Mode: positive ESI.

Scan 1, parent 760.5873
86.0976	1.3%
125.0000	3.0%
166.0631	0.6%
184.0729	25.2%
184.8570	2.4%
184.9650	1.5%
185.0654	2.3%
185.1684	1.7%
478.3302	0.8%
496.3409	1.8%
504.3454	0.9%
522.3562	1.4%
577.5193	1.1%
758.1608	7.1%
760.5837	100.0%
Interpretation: Level 3: PC 34:1 | C42H82NO8P | [M+H]+. Eluted at 394 s.
Annotated peaks: 125.0000 = C2H6O4P+; 184.0729 = C5H15NO4P+; 496.3409 = C24H51NO7P+; 522.3562 = C26H53NO7P+; 577.5193 = C37H69O4+ loss of C5H14NO4P; 760.5837 = C42H83NO8P+ (precursor)

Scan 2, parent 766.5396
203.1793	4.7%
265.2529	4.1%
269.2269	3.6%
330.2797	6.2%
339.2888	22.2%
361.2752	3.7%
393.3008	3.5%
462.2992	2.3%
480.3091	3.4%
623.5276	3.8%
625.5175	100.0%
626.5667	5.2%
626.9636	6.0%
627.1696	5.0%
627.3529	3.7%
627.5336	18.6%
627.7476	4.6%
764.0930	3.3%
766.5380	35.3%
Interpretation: phosphatidylethanolamine; PE 38:5; C43H76NO8P; [M+H]+. Eluted at 387 s.
Annotated peaks: 203.1793 = C15H23+; 265.2529 = C18H33O+; 330.2797 = C22H36NO+; 339.2888 = C21H39O3+; 627.5336 = C41H71O4+ loss of C2H6NO4P; 766.5380 = C43H77NO8P+ (precursor)

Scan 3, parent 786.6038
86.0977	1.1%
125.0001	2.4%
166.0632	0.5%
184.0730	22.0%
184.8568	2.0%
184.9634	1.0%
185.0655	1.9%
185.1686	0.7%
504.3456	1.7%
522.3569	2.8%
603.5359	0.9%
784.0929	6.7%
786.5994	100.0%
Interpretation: phosphatidylcholine; PC 36:2; C44H84NO8P; [M+H]+. Eluted at 403 s.
Annotated peaks: 125.0001 = C2H6O4P+; 184.0730 = C5H15NO4P+; 504.3456 = C26H51NO6P+; 522.3569 = C26H53NO7P+; 603.5359 = C39H71O4+ loss of C5H14NO4P; 786.5994 = C44H85NO8P+ (precursor)

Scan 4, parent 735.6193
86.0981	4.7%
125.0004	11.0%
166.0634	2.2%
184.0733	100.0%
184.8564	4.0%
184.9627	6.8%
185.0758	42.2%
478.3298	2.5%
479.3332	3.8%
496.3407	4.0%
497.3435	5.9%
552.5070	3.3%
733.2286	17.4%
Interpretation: Unassigned. Eluted at 392 s.

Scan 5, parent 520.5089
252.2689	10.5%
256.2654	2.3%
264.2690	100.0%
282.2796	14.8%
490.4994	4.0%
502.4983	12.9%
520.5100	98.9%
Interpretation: Composition C34H66NO2+; not identified further. Likely class: Sphingolipids. Eluted at 409 s.
Annotated peaks: 252.2689 = C17H34N+; 264.2690 = C18H34N+; 282.2796 = C18H36NO+; 502.4983 = C34H64NO+ loss of H2O; 520.5100 = C34H66NO2+ (precursor)

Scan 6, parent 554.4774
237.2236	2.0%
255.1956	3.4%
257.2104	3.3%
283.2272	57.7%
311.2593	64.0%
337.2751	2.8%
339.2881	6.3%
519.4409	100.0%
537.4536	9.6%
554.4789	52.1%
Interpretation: Head-group and chain ions give diacylglycerol: DG 14:1_16:1, C33H60O5, [M+NH4]+. Eluted at 383 s.
Annotated peaks: 283.2272 = C17H31O3+; 311.2593 = C19H35O3+; 339.2881 = C21H39O3+; 519.4409 = C33H59O4+ loss of H2O + NH3; 537.4536 = C33H61O5+ loss of NH3; 554.4789 = C33H64NO5+ (precursor)

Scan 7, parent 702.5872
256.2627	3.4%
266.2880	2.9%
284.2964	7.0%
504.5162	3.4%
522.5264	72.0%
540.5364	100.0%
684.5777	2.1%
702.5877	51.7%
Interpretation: Tentative: HexCer 34:0;O2 (C40H79NO8, [M+H]+). Class: hexosylceramide. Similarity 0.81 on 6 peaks. Eluted at 386 s.
Annotated peaks: 256.2627 = C16H34NO+; 284.2964 = C18H38NO+; 504.5162 = C34H66NO+ loss of C6H14O7; 522.5264 = C34H68NO2+ loss of C6H12O6; 540.5364 = C34H70NO3+ loss of C6H10O5; 702.5877 = C40H80NO8+ (precursor)

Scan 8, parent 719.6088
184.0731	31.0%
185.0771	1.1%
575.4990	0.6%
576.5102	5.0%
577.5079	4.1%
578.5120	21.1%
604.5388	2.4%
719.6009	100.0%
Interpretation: SM 35:0;O2, C40H83N2O6P, [M+H]+; sphingomyelin by its class-specific fragments. Only the total of carbons and double bonds is known. Eluted at 386 s.
Annotated peaks: 184.0731 = C5H15NO4P+; 576.5102 = C33H71NO4P+ loss of C7H13NO2; 719.6009 = C40H84N2O6P+ (precursor)

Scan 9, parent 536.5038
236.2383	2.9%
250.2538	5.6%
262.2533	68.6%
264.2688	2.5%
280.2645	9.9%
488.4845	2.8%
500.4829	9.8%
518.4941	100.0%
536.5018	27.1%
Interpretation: C34H66NO3+; most likely C34H65NO3 as [M+H]+. No structure assigned. Likely class: Sphingolipids. Eluted at 381 s.
Annotated peaks: 250.2538 = C17H32N+; 262.2533 = C18H32N+; 280.2645 = C18H34NO+; 500.4829 = C34H62NO+ loss of 2 H2O; 518.4941 = C34H64NO2+ loss of H2O; 536.5018 = C34H66NO3+ (precursor)

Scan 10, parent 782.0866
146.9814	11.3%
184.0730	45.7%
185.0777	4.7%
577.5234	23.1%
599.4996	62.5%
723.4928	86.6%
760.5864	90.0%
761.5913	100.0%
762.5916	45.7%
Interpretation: No confident match or formula. Eluted at 397 s.

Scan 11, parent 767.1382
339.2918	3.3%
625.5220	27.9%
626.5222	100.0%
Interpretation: Unassigned. Eluted at 401 s.

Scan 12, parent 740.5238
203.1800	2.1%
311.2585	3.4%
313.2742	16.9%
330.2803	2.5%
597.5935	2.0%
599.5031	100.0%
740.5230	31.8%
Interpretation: Level 3: PE 36:4 | C41H74NO8P | [M+H]+. Only the total of carbons and double bonds is known. Eluted at 379 s.
Annotated peaks: 313.2742 = C19H37O3+; 599.5031 = C39H67O4+ loss of C2H8NO4P; 740.5230 = C41H75NO8P+ (precursor)

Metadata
Source: Homo sapiens
Run details: material: HuH-7_Lok liver cell line cells; medium: delipidated serum DMEM; genotype: PPP1R3B knockdown (shRNA); dose: 200 µM oleate for 24 h; treatment: BSA-oleate; strain: HuH-7_Lok
Data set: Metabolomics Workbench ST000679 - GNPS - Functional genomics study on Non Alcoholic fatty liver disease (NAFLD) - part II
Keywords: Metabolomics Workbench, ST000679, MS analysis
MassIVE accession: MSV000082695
